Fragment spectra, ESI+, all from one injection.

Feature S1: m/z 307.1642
84.081 (I=3); 124.076 (I=4); 126.091 (I=5) "C7H12NO+"; 136.076 (I=12) "C8H10NO+"; 138.091 (I=33) "C8H12NO+"; 152.071 (I=17) "C8H10NO2+"; 164.071 (I=100) "C9H10NO2+"; 165.074 (I=5); 170.081 (I=5) "C8H12NO3+"; 180.102 (I=3); 182.081 (I=28) "C9H12NO3+"; 289.105 (I=2); 289.153 (I=5) "C16H21N2O3+"; 307.163 (I=25) "C16H23N2O4+ (precursor)"
Which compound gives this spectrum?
Composition C16H23N2O4+; not identified further. tR 181 s.

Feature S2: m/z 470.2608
70.065 (I=22) "C4H8N+"; 72.081 (I=20) "C4H10N+"; 81.034 (I=6) "C5H5O+"; 83.060 (I=4) "C4H7N2+"; 84.044 (I=51) "C4H6NO+"; 84.081 (I=15) "C5H10N+"; 86.096 (I=31) "C5H12N+"; 101.071 (I=100) "C4H9N2O+"; 102.055 (I=2); 102.074 (I=2); 110.072 (I=6) "C5H8N3+"; 116.071 (I=8) "C5H10NO2+"; 120.081 (I=8) "C8H10N+"; 129.066 (I=8) "C5H9N2O2+"; 130.087 (I=2); 132.102 (I=16) "C6H14NO2+"; 136.075 (I=2); 138.091 (I=4) "C8H12NO+"; 180.102 (I=6) "C10H14NO2+"; 183.113 (I=61) "C9H15N2O2+"; 197.128 (I=22) "C10H17N2O2+"; 211.108 (I=28) "C10H15N2O3+"; 214.107 (I=6) "C10H16NO4+"; 225.123 (I=3); 228.134 (I=7) "C10H18N3O3+"; 229.155 (I=14) "C11H21N2O3+"; 242.150 (I=30) "C11H20N3O3+"; 243.134 (I=31) "C11H19N2O4+"; 260.161 (I=8) "C11H22N3O4+"; 311.171 (I=6) "C14H23N4O4+"; 339.167 (I=39) "C15H23N4O5+"; 340.169 (I=2)
Which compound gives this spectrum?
C21H36N5O7+; most likely C21H35N5O7 as [M+H]+. No structure assigned. Likely class: Polypeptides. tR 181 s.

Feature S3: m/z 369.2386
70.065 (I=12) "C4H8N+"; 72.081 (I=5) "C4H10N+"; 79.054 (I=3); 81.034 (I=3); 84.081 (I=13) "C5H10N+"; 86.060 (I=13) "C4H8NO+"; 86.097 (I=11) "C5H12N+"; 93.070 (I=25) "C7H9+"; 98.060 (I=65) "C5H8NO+"; 109.028 (I=4); 116.070 (I=6) "C5H10NO2+"; 120.081 (I=4); 121.101 (I=95) "C9H13+"; 122.104 (I=4); 124.076 (I=30) "C7H10NO+"; 124.112 (I=4); 129.102 (I=4); 150.091 (I=5) "C9H12NO+"; 154.123 (I=3); 168.102 (I=4) "C9H14NO2+"; 180.101 (I=6) "C10H14NO2+"; 181.097 (I=3); 188.070 (I=6) "C11H10NO2+"; 194.081 (I=5) "C10H12NO3+"; 206.154 (I=100) "C13H20NO+"; 207.157 (I=8); 209.128 (I=6) "C11H17N2O2+"; 212.092 (I=4) "C10H14NO4+"; 291.206 (I=27) "C17H27N2O2+"; 309.217 (I=4); 351.228 (I=4) "C19H31N2O4+"
Annotation?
Tentative composition C19H33N2O5+. tR 182 s.

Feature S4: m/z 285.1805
70.065 (I=4); 72.081 (I=25) "C4H10N+"; 81.034 (I=4); 84.081 (I=8) "C5H10N+"; 86.060 (I=12) "C4H8NO+"; 86.096 (I=8) "C5H12N+"; 97.029 (I=5) "C5H5O2+"; 114.055 (I=13) "C5H8NO2+"; 124.100 (I=2); 130.065 (I=5) "C9H8N+"; 137.096 (I=5) "C9H13O+"; 154.123 (I=100) "C9H16NO+"; 155.126 (I=5); 166.123 (I=42) "C10H16NO+"; 172.133 (I=31) "C9H18NO2+"; 239.179 (I=3); 250.143 (I=45) "C14H20NO3+"; 268.097 (I=3); 268.154 (I=21) "C14H22NO4+"
Best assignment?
Composition C14H25N2O4+; not identified further. Likely class: Carboxylic acids and derivatives. tR 183 s.

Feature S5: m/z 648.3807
69.034 (I=12) "C4H5O+"; 70.065 (I=3); 71.049 (I=3); 73.029 (I=5) "C3H5O2+"; 73.065 (I=3); 81.034 (I=6) "C5H5O+"; 83.049 (I=8) "C5H7O+"; 87.044 (I=35) "C4H7O2+"; 89.060 (I=100) "C4H9O2+"; 95.049 (I=6) "C6H7O+"; 97.028 (I=11) "C5H5O2+"; 99.044 (I=33) "C5H7O2+"; 107.070 (I=3); 111.044 (I=22) "C6H7O2+"; 113.060 (I=4); 125.060 (I=9) "C7H9O2+"; 127.075 (I=3); 129.054 (I=4); 131.070 (I=6) "C6H11O3+"; 133.086 (I=51) "C6H13O3+"; 137.060 (I=5) "C8H9O2+"; 141.055 (I=4) "C7H9O3+"; 155.070 (I=35) "C8H11O3+"; 173.081 (I=21) "C8H13O4+"; 177.112 (I=14) "C8H17O4+"; 187.096 (I=4); 195.122 (I=3); 199.097 (I=4); 205.107 (I=7) "C9H17O5+"; 239.149 (I=3); 280.150 (I=9); 281.154 (I=7) "C19H21O2+"; 287.148 (I=3); 389.240 (I=5); 390.243 (I=9); 447.348 (I=4)
Which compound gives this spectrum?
C28H58NO15+; most likely C28H54O15 as [M+NH4]+. No structure assigned. tR 183 s.
Possible structures for C28H54O15 [M+NH4]+ (probability): OCCOCCOCCOCCOCCOCCOC1COC2C(OCCOCCOCCOCCOCCO)COC12 (in silico): 0.14; other: 0.86

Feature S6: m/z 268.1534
86.096 (I=3); 97.028 (I=16) "C5H5O2+"; 138.128 (I=5) "C9H16N+"; 154.123 (I=42) "C9H16NO+"; 166.123 (I=100) "C10H16NO+"; 167.126 (I=6); 232.133 (I=6) "C14H18NO2+"; 241.153 (I=4); 250.144 (I=96) "C14H20NO3+"; 251.147 (I=8); 268.154 (I=34) "C14H22NO4+ (precursor)"
Annotation?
Composition C14H22NO4+; not identified further. Co-elutes with S4, which gives this ion as a fragment: possibly formed in the source. tR 183 s.

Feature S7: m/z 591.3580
73.065 (I=2); 87.044 (I=14) "C4H7O2+"; 89.060 (I=100) "C4H9O2+ (piece *CCOCCO)"; 90.063 (I=2); 107.070 (I=2); 131.070 (I=3) "C6H11O3+"; 133.086 (I=55) "C6H13O3+ (piece *CCOCCOCCO)"; 177.112 (I=11) "C8H17O4+ (piece *CCOCCOCCOCCO)"; 447.348 (I=2)
Which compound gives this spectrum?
[M+H]+, C26H54O14, C(COCCOCCOCCOCCOCCOCCOCCOCCOCCOCCO)OCCOCCO, HO-PEG13-OH [level 2]. tR 184 s.

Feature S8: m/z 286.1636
69.070 (I=3); 70.065 (I=5) "C4H8N+"; 72.081 (I=47) "C4H10N+"; 74.097 (I=34) "C4H12N+"; 81.070 (I=5) "C6H9+"; 84.044 (I=12) "C4H6NO+"; 84.081 (I=13) "C5H10N+"; 86.097 (I=10) "C5H12N+"; 93.070 (I=6) "C7H9+"; 95.086 (I=6) "C7H11+"; 97.028 (I=12) "C5H5O2+"; 105.070 (I=5) "C8H9+"; 107.086 (I=9) "C8H11+"; 109.101 (I=3); 116.070 (I=5) "C5H10NO2+"; 119.085 (I=3); 124.076 (I=8) "C7H10NO+"; 126.091 (I=8) "C7H12NO+"; 138.128 (I=3); 154.123 (I=54) "C9H16NO+"; 155.045 (I=16); 166.123 (I=83) "C10H16NO+"; 167.126 (I=6); 175.039 (I=5); 180.102 (I=7) "C10H14NO2+"; 183.117 (I=8); 197.133 (I=3); 211.148 (I=5); 213.054 (I=6); 229.121 (I=5); 239.180 (I=16); 240.183 (I=5); 241.118 (I=12); 250.144 (I=100) "C14H20NO3+"; 251.147 (I=6); 268.154 (I=48) "C14H22NO4+"
What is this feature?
Level 4: C14H23NO5 | [M+H]+. tR 184 s.

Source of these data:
Organism or sample type: Homo sapiens
Instrument: Q Exactive
Treatment: stored dry (no buffer)
Method: C18 RP UHPLC positive, Q Exactive
Material: stool
Title: Neurogerm Core buffer-stored samples.
